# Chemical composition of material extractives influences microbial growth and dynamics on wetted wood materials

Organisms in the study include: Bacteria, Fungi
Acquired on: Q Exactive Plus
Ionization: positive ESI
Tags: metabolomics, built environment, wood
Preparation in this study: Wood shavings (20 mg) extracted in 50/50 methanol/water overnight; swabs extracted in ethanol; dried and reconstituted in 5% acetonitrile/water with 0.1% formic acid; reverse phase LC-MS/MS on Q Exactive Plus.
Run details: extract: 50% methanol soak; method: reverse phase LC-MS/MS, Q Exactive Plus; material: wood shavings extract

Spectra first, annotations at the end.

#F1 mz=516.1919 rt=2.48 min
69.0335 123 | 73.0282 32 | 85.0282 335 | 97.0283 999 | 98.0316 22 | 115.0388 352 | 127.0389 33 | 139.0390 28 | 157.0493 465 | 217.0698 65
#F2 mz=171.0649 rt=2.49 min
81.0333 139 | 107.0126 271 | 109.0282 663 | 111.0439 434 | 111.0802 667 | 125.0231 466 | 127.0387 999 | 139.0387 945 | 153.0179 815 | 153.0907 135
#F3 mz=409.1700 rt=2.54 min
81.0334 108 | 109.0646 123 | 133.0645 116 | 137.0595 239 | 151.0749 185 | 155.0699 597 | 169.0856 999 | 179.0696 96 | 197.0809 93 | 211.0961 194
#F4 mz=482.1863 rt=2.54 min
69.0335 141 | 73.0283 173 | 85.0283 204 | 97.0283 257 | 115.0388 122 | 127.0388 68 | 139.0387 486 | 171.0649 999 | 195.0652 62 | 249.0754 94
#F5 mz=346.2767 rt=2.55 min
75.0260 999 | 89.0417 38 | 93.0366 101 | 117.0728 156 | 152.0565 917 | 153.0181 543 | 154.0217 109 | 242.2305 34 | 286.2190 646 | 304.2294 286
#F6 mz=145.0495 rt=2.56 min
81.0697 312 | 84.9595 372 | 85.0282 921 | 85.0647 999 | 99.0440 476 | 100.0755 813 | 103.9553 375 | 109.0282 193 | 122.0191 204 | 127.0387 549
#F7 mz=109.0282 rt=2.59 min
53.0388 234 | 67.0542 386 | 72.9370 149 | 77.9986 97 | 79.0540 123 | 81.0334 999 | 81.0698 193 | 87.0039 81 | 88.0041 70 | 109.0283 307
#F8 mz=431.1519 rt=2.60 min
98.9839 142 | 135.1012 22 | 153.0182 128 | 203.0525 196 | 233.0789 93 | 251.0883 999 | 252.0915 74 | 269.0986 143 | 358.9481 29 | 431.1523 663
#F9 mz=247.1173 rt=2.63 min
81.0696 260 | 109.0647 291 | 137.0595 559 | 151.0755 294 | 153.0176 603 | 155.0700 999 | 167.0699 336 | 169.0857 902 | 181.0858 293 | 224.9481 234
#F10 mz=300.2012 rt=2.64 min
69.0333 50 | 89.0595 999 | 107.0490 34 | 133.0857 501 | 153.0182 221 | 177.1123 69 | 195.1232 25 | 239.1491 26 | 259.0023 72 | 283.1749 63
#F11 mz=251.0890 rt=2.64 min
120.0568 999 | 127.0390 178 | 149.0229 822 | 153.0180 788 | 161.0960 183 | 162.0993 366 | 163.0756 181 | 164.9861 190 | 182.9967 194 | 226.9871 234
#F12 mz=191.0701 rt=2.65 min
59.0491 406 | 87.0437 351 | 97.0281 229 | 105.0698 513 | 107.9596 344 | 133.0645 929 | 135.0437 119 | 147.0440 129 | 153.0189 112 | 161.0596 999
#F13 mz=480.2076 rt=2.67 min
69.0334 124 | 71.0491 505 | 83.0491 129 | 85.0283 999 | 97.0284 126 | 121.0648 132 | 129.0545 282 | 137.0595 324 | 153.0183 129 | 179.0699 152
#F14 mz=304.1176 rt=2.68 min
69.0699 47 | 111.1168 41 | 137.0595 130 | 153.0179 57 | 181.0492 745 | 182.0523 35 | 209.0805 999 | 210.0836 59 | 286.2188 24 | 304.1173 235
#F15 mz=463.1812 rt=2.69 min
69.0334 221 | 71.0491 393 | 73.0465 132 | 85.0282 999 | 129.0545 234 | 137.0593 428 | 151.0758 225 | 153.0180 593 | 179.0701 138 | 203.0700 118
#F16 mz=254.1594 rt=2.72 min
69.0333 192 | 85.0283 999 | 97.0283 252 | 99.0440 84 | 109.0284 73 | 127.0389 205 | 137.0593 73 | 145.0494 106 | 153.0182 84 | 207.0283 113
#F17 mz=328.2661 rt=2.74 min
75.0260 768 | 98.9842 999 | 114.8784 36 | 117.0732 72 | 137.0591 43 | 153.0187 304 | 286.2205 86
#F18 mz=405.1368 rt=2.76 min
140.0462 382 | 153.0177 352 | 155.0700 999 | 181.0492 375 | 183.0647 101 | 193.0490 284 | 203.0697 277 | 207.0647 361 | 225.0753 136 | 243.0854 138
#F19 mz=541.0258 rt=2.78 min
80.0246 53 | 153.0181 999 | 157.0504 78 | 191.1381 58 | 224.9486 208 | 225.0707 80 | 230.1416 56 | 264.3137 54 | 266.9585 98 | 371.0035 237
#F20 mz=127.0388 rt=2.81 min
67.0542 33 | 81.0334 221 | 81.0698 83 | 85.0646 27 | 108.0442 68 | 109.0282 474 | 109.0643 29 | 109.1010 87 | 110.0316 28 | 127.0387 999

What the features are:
F1 (516.1919): C19H34NO15+; most likely C19H30O15 as [M+NH4]+. No structure assigned.
Peaks: 217.0698 C9H13O6+ | 157.0493 C7H9O4+ | 115.0388 C5H7O3+ | 97.0283 C5H5O2+ | 85.0282 C4H5O2+ | 69.0335 C4H5O+
F2 (171.0649): Composition C8H11O4+; not identified further. May be an in-source fragment of F4.
Peaks: 139.0387 C7H7O3+ loss of CH4O | 127.0387 C6H7O3+ loss of C2H4O | 125.0231 C6H5O3+ loss of C2H6O | 111.0439 C6H7O2+ loss of C2H4O2 | 109.0282 C6H5O2+ loss of C2H6O2 | 81.0333 C5H5O+ loss of C3H6O3
F3 (409.1700): Composition C17H29O11+; not identified further.
Peaks: 211.0961 C11H15O4+ loss of C6H14O7 | 197.0809 C10H13O4+ | 179.0696 C10H11O3+ | 169.0856 C9H13O3+ | 155.0699 C8H11O3+ | 151.0749 C9H11O2+ | 137.0595 C8H9O2+ | 133.0645 C9H9O+ | 109.0646 C7H9O+ | 81.0334 C5H5O+
F4 (482.1863): C19H32NO13+; most likely C19H28O13 as [M+NH4]+. No structure assigned. Likely class: Organooxygen compounds.
Peaks: 249.0754 C13H13O5+ | 195.0652 C10H11O4+ | 171.0649 C8H11O4+ | 139.0387 C7H7O3+ | 127.0388 C6H7O3+ | 115.0388 C5H7O3+ | 97.0283 C5H5O2+ | 85.0283 C4H5O2+ | 73.0283 C3H5O2+ | 69.0335 C4H5O+
Ranked candidates for C19H28O13 [M+NH4]+: COc1cc(OC2OC(COC3OCC(O)C(O)C3O)C(O)C(O)C2O)cc(OC)c1O (in silico) (0.15) | COc1cc(O)cc(OC)c1OC1OC(COC2OCC(O)C(O)C2O)C(O)C(O)C1O (0.08) | something else (0.77)
F5 (346.2767): Unassigned.
F6 (145.0495): Composition C6H9O4+; not identified further.
Peaks: 127.0387 C6H7O3+ loss of H2O | 109.0282 C6H5O2+ loss of 2 H2O | 99.0440 C5H7O2+ loss of CH2O2 | 85.0282 C4H5O2+ loss of C2H4O2
F7 (109.0282): Composition C6H5O2+; not identified further. May be an in-source fragment.
Peaks: 109.0283 precursor | 81.0334 C5H5O+ loss of CO | 53.0388 C4H5+ loss of C2O2
F8 (431.1519): C17H28NaO11+; most likely C17H28O11 as [M+Na]+. No structure assigned. Likely class: Prenol lipids.
Peaks: 431.1523 precursor | 269.0986 C11H18NaO6+ loss of C6H10O5 | 251.0883 C11H16NaO5+ loss of C6H12O6 | 233.0789 C11H14NaO4+ loss of C6H14O7 | 203.0525 C6H12NaO6+ | 153.0182 C7H5O4+
F9 (247.1173): C11H19O6+; most likely C11H18O6 as [M+H]+. No structure assigned.
Peaks: 181.0858 C10H13O3+ loss of CH6O3 | 169.0857 C9H13O3+ loss of C2H6O3 | 167.0699 C9H11O3+ loss of C2H8O3 | 155.0700 C8H11O3+ loss of C3H8O3 | 151.0755 C9H11O2+ loss of C2H8O4 | 137.0595 C8H9O2+ loss of C3H10O4 | 109.0647 C7H9O+ loss of C4H10O5 | 81.0696 C6H9+ loss of C5H10O6
F10 (300.2012): C12H26O7, seen as [M+NH4]+; assigned to Hexaethylene glycol, OCCOCCOCCOCCOCCOCCO.
Peaks: 283.1749 C12H27O7+ loss of NH3 | 133.0857 C6H13O3+ (piece *CCOCCOCCO) | 89.0595 C4H9O2+ (piece *CCOCCO) | 69.0333 C4H5O+
Ranked candidates for C12H26O7 [M+NH4]+: Hexaethylene glycol, OCCOCCOCCOCCOCCOCCO (0.91) | something else (0.09)
F11 (251.0890): C11H16NaO5+; most likely C11H16O5 as [M+Na]+. No structure assigned. Another ion of the same compound would help confirm this.
Peaks: 163.0756 C10H11O2+ loss of CH5NaO3 | 153.0180 C7H5O4+ loss of C4H11NaO | 149.0229 C8H5O3+ loss of C3H11NaO2 | 127.0390 C6H7O3+ loss of C5H9NaO2 | 120.0568 C8H8O+•
F12 (191.0701): Composition C11H11O3+; not identified further.
Peaks: 161.0596 C10H9O2+ loss of CH2O | 147.0440 C9H7O2+ loss of C2H4O | 135.0437 C8H7O2+ loss of C3H4O | 133.0645 C9H9O+ loss of C2H2O2 | 105.0698 C8H9+ loss of C3H2O3 | 97.0281 C5H5O2+ loss of C6H6O | 87.0437 C4H7O2+ loss of C7H4O | 59.0491 C3H7O+ loss of C8H4O2
F13 (480.2076): C20H30O12, [M+NH4]+: Verbasoside or an isomer (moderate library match). CC1OC(OC2C(O)C(CO)OC(OCCc3ccc(O)c(O)c3)C2O)C(O)C(O)C1O.
Peaks: 179.0699 C10H11O3+ | 137.0595 C8H9O2+ | 129.0545 C6H9O3+ | 97.0284 C5H5O2+ | 85.0283 C4H5O2+ | 83.0491 C5H7O+ | 71.0491 C4H7O+ | 69.0334 C4H5O+
F14 (304.1176): Ion formula probably C16H18NO5+. Another ion of the same compound would help confirm this.
Peaks: 304.1173 precursor | 209.0805 C11H13O4+ loss of C5H5NO | 181.0492 C9H9O4+ loss of C7H9NO | 153.0179 C7H5O4+ loss of C9H13NO | 137.0595 C8H9O2+ loss of C8H9NO3 | 69.0699 C5H9+
F15 (463.1812): C20H31O12+; most likely C20H30O12 as [M+H]+. No structure assigned.
Peaks: 203.0700 C12H11O3+ | 179.0701 C10H11O3+ | 153.0180 C7H5O4+ | 151.0758 C9H11O2+ | 137.0593 C8H9O2+ | 129.0545 C6H9O3+ | 85.0282 C4H5O2+ | 71.0491 C4H7O+ | 69.0334 C4H5O+
F16 (254.1594): C10H24NO6+; most likely C10H20O6 as [M+NH4]+. No structure assigned.
Peaks: 137.0593 C8H9O2+ loss of C2H15NO4 | 127.0389 C6H7O3+ loss of C4H17NO3 | 109.0284 C6H5O2+ loss of C4H19NO4 | 99.0440 C5H7O2+ loss of C5H17NO4 | 97.0283 C5H5O2+ loss of C5H19NO4 | 85.0283 C4H5O2+ loss of C6H19NO4 | 69.0333 C4H5O+ loss of C6H19NO5
Ranked candidates for C10H20O6 [M+NH4]+: Butyl-a-glucopyranoside, CCCCOC1OC(CO)C(O)C(O)C1O (0.28) | 2-butan-2-yloxy-6-(hydroxymethyl)oxane-3,4,5-triol, CCC(C)OC1OC(CO)C(O)C(O)C1O (0.09) | 2-(hydroxymethyl)-6-(2-methylpropoxy)oxane-3,4,5-triol, CC(C)COC1OC(CO)C(O)C(O)C1O (0.07) | n-butyl-beta-d-fructopyranoside, CCCCOC1(CO)OCC(O)C(O)C1O (0.03) | something else (0.53)
F17 (328.2661): Not annotated.
F18 (405.1368): C17H25O11+; most likely C17H24O11 as [M+H]+. No structure assigned.
Peaks: 243.0854 C11H15O6+ loss of C6H10O5 | 225.0753 C11H13O5+ loss of C6H12O6 | 207.0647 C11H11O4+ loss of C6H14O7 | 203.0697 C12H11O3+ | 193.0490 C10H9O4+ | 183.0647 C9H11O4+ | 181.0492 C9H9O4+ | 155.0700 C8H11O3+ | 153.0177 C7H5O4+ | 140.0462 C7H8O3+•
F19 (541.0258): Unassigned.
F20 (127.0388): Composition C6H7O3+; not identified further. May be an in-source fragment.
Peaks: 127.0387 precursor | 109.0282 C6H5O2+ loss of H2O | 81.0334 C5H5O+ loss of CH2O2
